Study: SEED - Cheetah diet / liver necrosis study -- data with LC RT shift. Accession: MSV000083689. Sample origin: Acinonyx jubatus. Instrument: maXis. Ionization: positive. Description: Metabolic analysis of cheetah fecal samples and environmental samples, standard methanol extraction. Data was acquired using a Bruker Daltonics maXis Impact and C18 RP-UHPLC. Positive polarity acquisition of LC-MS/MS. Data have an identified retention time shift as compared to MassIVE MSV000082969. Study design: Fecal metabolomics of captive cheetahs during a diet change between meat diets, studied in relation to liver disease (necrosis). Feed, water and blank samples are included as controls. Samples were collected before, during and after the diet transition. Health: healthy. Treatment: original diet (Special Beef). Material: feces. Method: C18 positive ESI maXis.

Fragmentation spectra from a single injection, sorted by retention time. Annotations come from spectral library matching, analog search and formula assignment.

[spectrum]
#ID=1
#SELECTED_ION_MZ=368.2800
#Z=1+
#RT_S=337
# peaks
81.070; 9 "C6H9+"
85.028; 100 "C4H5O2+"
95.084; 9
123.116; 14 "C9H15+"
133.101; 9 "C10H13+"
144.103; 9 "C7H14NO2+"
147.116; 9 "C11H15+"
189.165; 9 "C14H21+"
309.204; 9
368.280; 52 "C21H38NO4+ (precursor)"
ID: The ion is C21H38NO4+. Likely class: Fatty Acyls.

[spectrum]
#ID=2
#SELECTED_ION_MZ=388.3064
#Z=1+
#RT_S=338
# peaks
84.081; 7 "C5H10N+"
85.028; 100 "C4H5O2+"
86.032; 7
95.083; 7
126.024; 6
144.102; 13 "C7H14NO2+"
145.051; 23
191.177; 8
311.220; 8
388.305; 97 "C21H42NO5+ (precursor)"
ID: acylcarnitine; CAR 14:0;O; C21H41NO5; [M+H]+.

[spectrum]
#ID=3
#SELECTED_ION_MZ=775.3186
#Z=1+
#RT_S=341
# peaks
299.140; 15 "C17H19N2O3+"
300.142; 4
313.155; 100 "C18H21N2O3+"
314.156; 21
475.170; 8 "C23H27N2O9+"
ID: C40H47N4O12+; most likely C40H46N4O12 as [M+H]+. No structure assigned. Likely class: Tetrapyrroles and derivatives.

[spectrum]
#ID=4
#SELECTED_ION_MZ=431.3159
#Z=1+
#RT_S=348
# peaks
97.064; 76 "C6H9O+"
149.097; 39
161.132; 38
173.133; 33 "C13H17+"
177.128; 100 "C12H17O+"
269.190; 39 "C19H25O+"
297.224; 32
367.302; 70
395.294; 99 "C27H39O2+ loss of 2 H2O"
413.305; 44 "C27H41O3+ loss of H2O"
ID: [M+H]+ of C27H42O4; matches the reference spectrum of CC(CCCC(C)C1CCC2C3C(O)CC4=CC(=O)CCC4(C)C3CCC12C)C(=O)O. The isomer CC(CCCC(C)C1CCC2C3C(O)C=C4CC(=O)CCC4(C)C3CCC12C)C(=O)O fits about as well. (Steroids and steroid derivatives)

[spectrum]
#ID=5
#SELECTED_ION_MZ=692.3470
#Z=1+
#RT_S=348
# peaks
126.023; 27 "C2H8NO3S+"
177.055; 25 "C10H9O3+"
199.147; 10
209.133; 15 "C16H17+"
227.144; 24 "C16H19O+"
319.242; 27 "C24H31+"
337.254; 55 "C24H33O+"
338.255; 18
462.269; 100
463.271; 39
ID: C36H54NO10S+; most likely C36H53NO10S as [M+H]+. No structure assigned. Likely class: Steroids and steroid derivatives.
Chance of each structure for C36H53NO10S [M+H]+: COc1cc(C=CC(=O)OC2CCC3(C)C(C2)CC(O)C2C3CC(O)C3(C)C(C(C)CCC(=O)NCCS(=O)(=O)O)CCC23)ccc1O (in silico), p=0.17 | none of these, p=0.83

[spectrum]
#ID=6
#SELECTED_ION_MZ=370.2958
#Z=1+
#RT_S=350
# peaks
69.070; 18 "C5H9+"
83.087; 15
85.028; 92 "C4H5O2+"
97.101; 42 "C7H13+"
111.117; 21 "C8H15+"
144.102; 19 "C7H14NO2+"
167.181; 34
209.189; 9
311.223; 19
370.295; 100 "C21H40NO4+ (precursor)"
ID: Lipid: CAR 14:1 (C21H39NO4, [M+H]+).

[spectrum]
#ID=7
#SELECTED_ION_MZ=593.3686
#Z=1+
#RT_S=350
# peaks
97.065; 13 "C6H9O+"
177.128; 15 "C12H17O+"
269.192; 13
367.301; 23
377.284; 15
395.295; 67 "C27H39O2+"
396.300; 26
413.306; 34 "C27H41O3+"
431.316; 100 "C27H43O4+"
432.319; 35
ID: C33H53O9+; most likely C33H52O9 as [M+H]+. No structure assigned. Likely class: Steroids and steroid derivatives.

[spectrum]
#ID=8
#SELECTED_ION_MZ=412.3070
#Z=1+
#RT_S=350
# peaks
85.028; 18 "C4H5O2+"
95.085; 15 "C7H11+"
107.086; 12 "C8H11+"
109.102; 26 "C8H13+"
121.101; 35 "C9H13+"
135.117; 30 "C10H15+"
144.101; 18 "C7H14NO2+"
191.179; 34 "C14H23+"
209.190; 11 "C14H25O+"
412.306; 100 "C23H42NO5+ (precursor)"
ID: acylcarnitine; CAR 16:2;O; C23H41NO5; [M+H]+.

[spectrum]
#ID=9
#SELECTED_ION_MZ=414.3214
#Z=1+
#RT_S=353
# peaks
85.029; 87 "C4H5O2+"
95.085; 21 "C7H11+"
109.102; 29 "C8H13+"
121.101; 36 "C9H13+"
135.118; 37 "C10H15+"
144.103; 26
145.050; 20 "C6H9O4+"
191.180; 34 "C14H23+"
412.305; 82
414.321; 100 "C23H44NO5+ (precursor)"
ID: acylcarnitine; CAR 16:1;O; C23H43NO5; [M+H]+.

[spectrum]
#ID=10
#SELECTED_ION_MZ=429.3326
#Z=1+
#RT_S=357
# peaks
85.029; 7 "C4H5O2+"
107.087; 15
109.100; 9 "C8H13+"
119.086; 35 "C9H11+"
135.081; 39 "C9H11O+"
144.103; 15 "C7H14NO2+"
160.061; 18 "C6H10NO4+"
162.115; 13 "C10H14N2+•"
165.093; 7
429.331; 100 "C23H45N2O5+ (precursor)"
ID: C23H45N2O5+; most likely C23H44N2O5 as [M+H]+. No structure assigned.
Chance of each structure for C23H44N2O5 [M+H]+: CCCCCCCCCCCCCC(=O)NCC(=O)OC(CC(=O)[O-])C[N+](C)(C)C (in silico), p=0.22 | none of these, p=0.78

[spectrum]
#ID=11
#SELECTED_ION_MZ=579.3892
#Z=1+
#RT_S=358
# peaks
97.065; 11 "C6H9O+"
177.127; 21 "C12H17O+"
271.205; 7 "C19H27O+"
381.316; 33 "C27H41O+"
382.319; 11
399.326; 47 "C27H43O2+"
400.329; 19
417.337; 100 "C27H45O3+"
418.340; 32
419.344; 6
ID: C33H55O8+; most likely C33H54O8 as [M+H]+. No structure assigned. Likely class: Steroids and steroid derivatives.

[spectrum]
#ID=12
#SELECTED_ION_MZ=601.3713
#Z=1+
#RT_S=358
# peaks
151.078; 4
165.091; 14 "C10H13O2+"
166.097; 2
175.077; 3
309.176; 2
312.145; 2
427.357; 8 "C29H47O2+"
428.362; 2
598.266; 2
601.371; 100 "C33H54NaO8+ (precursor)"
ID: C33H54NaO8+; most likely C33H54O8 as [M+Na]+. No structure assigned. Likely class: Steroids and steroid derivatives. This ion alone may not settle the call.

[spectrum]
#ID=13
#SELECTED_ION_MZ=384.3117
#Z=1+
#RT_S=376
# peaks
85.028; 100 "C4H5O2+"
97.102; 10 "C7H13+"
111.116; 9
144.103; 17 "C7H14NO2+"
148.005; 8
149.135; 7
185.132; 7 "C14H17+"
325.236; 19
327.254; 22
384.311; 36 "C22H42NO4+ (precursor)"
ID: acylcarnitine; CAR 15:1; C22H41NO4; [M+H]+.

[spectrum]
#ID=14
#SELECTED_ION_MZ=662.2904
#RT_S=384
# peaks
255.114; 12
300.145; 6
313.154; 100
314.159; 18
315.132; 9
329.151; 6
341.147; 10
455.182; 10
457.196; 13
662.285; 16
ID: Unknown.

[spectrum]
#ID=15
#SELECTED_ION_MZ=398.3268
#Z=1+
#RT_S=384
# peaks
85.028; 100 "C4H5O2+"
86.032; 6
123.114; 9
133.969; 5
144.103; 23
145.100; 5
339.254; 27 "C20H35O4+ loss of C3H9N"
340.257; 8
379.316; 9
398.326; 72 "C23H44NO4+ (precursor)"
ID: Fragments are those of a acylcarnitine. Mass fits CAR 16:1, C23H43NO4, as [M+H]+.

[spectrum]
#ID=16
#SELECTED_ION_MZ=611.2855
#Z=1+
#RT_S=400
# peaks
157.008; 6
174.036; 17
253.995; 6
285.127; 7 "C21H17O+"
311.140; 100 "C18H19N2O3+"
312.144; 17
313.157; 17 "C21H19N3+•"
414.274; 10
608.324; 8
611.287; 87 "C35H39N4O6+ (precursor)"
ID: C35H39N4O6+; most likely C35H38N4O6 as [M+H]+. No structure assigned. Likely class: Tetrapyrroles and derivatives.
Chance of each structure for C35H38N4O6 [M+H]+: C=CC1=C(C)C(C=c2[nH]c(=Cc3[nH]c(C=C4NC(=O)C(C)=C4C=C)c(C)c3CCC(=O)OC)c(CCC(=O)OC)c2C)=NC1=O, p=0.30 | C=CC1=C(C)C(C=C2NC(=O)C(CCC(=O)OC)=C2C)=NC1=Cc1[nH]c(C=C2NC(=O)C(CCC(=O)OC)=C2C)c(C=C)c1C, p=0.04 | C=CC1=C(C)C(=O)NC1=Cc1[nH]c(C=c2[nH]c(=CC3=NC(=O)C(C)=C3C=C)c(C)c2CCC(=O)OC)c(CCC(=O)OC)c1C, p=0.03 | none of these, p=0.63

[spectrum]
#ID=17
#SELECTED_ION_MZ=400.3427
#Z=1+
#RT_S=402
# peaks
81.068; 5
85.028; 100 "C4H5O2+"
144.102; 12 "C7H14NO2+"
265.186; 8
341.270; 25 "C20H37O4+ loss of C3H9N"
342.271; 7
400.341; 57 "C23H46NO4+ (precursor)"
ID: Level 3: CAR 16:0 | C23H45NO4 | [M+H]+.

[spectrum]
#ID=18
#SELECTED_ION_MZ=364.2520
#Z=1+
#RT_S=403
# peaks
81.070; 12 "C6H9+"
83.085; 6 "C6H11+"
95.086; 23 "C7H11+"
97.104; 4
108.011; 12 "C2H6NO2S+"
109.101; 15 "C8H13+"
123.116; 6
126.022; 100 "C2H8NO3S+"
127.023; 4
128.017; 3 "C5H6NOS+"
ID: C18H37NO4S, seen as [M+H]+. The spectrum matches Tau-C16:0, CCCCCCCCCCCCCCCC(=O)NCCS(=O)(=O)O (MSI level 2). Chain, branch and double-bond positions are not determined. Compound class: Lipids and lipid-like molecules / Fatty Acyls.

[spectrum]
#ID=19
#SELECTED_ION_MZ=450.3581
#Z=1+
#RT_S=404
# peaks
69.071; 6 "C5H9+"
81.070; 18 "C6H9+"
85.028; 16 "C4H5O2+"
95.086; 9 "C7H11+"
109.100; 16 "C8H13+"
121.099; 7
123.118; 11 "C9H15+"
137.132; 13 "C10H17+"
144.102; 15 "C7H14NO2+"
450.357; 100 "C27H48NO4+ (precursor)"
ID: The ion is C27H48NO4+. Likely class: Prenol lipids.

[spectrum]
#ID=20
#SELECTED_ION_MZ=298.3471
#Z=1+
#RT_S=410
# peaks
95.087; 1
105.071; 1
109.101; 1
156.176; 1 "C10H22N+"
158.191; 17 "C10H24N+"
159.193; 1
184.205; 1
186.221; 15 "C12H28N+"
187.227; 1
298.347; 100 "C20H44N+ (precursor)"
ID: The ion is C20H44N+. Likely class: Organonitrogen compounds.

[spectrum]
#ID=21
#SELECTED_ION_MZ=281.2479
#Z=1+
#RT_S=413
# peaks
81.070; 71 "C6H9+"
83.085; 58 "C6H11+"
93.070; 54 "C7H9+"
95.086; 100 "C7H11+"
105.070; 58 "C8H9+"
107.086; 52 "C8H11+"
109.101; 77 "C8H13+"
119.086; 54 "C9H11+"
133.102; 69 "C10H13+"
147.117; 65 "C11H15+"
ID: The ion is C18H33O2+. Likely class: Fatty Acyls.

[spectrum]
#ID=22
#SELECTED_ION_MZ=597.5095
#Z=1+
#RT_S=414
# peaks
97.101; 32 "C7H13+"
111.117; 27 "C8H15+"
147.117; 22 "C11H15+"
161.132; 29 "C12H17+"
165.127; 24 "C11H17O+"
245.227; 71 "C18H29+"
263.237; 100 "C18H31O+"
264.241; 20
281.247; 32 "C18H33O2+"
313.156; 42
ID: The ion is C36H69O6+. Likely class: Fatty Acyls.

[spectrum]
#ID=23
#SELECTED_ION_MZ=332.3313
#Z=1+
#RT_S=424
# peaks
91.054; 61 "C7H7+"
92.058; 9
240.269; 100 "C16H34N+ loss of C7H8"
241.272; 13
242.280; 3
332.331; 72 "C23H42N+ (precursor)"
ID: Benzyl-dimethyl-tetradecylammonium, CCCCCCCCCCCCCC[N+](C)(C)Cc1ccccc1 or a close isomer (C23H42N, [M]+). Likely class: Benzene and substituted derivatives.
Chance of each structure for C23H42N [M]+: Benzyl-dimethyl-tetradecylammonium, CCCCCCCCCCCCCC[N+](C)(C)Cc1ccccc1, p=0.97 | none of these, p=0.03

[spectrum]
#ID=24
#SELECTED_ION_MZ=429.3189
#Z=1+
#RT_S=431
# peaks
80.949; 5
85.029; 5 "C4H5O2+"
115.036; 16 "C3H8NaO3+"
341.206; 3
413.271; 3
429.320; 100 "C22H46NaO6+ (precursor)"
ID: The ion is C22H46NaO6+.

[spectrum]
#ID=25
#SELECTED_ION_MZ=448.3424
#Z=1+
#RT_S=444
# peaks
95.085; 9
120.081; 100 "C8H10N+"
149.058; 12
166.086; 63 "C9H12NO2+"
167.090; 14
446.227; 6
ID: The ion is C27H46NO4+. Likely class: Carboxylic acids and derivatives.

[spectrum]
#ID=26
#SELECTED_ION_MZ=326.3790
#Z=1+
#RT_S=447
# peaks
113.060; 2
184.206; 5 "C12H26N+"
186.221; 22 "C12H28N+"
187.227; 3
326.378; 100 "C22H48N+ (precursor)"
ID: The ion is C22H48N+. Likely class: Organonitrogen compounds.
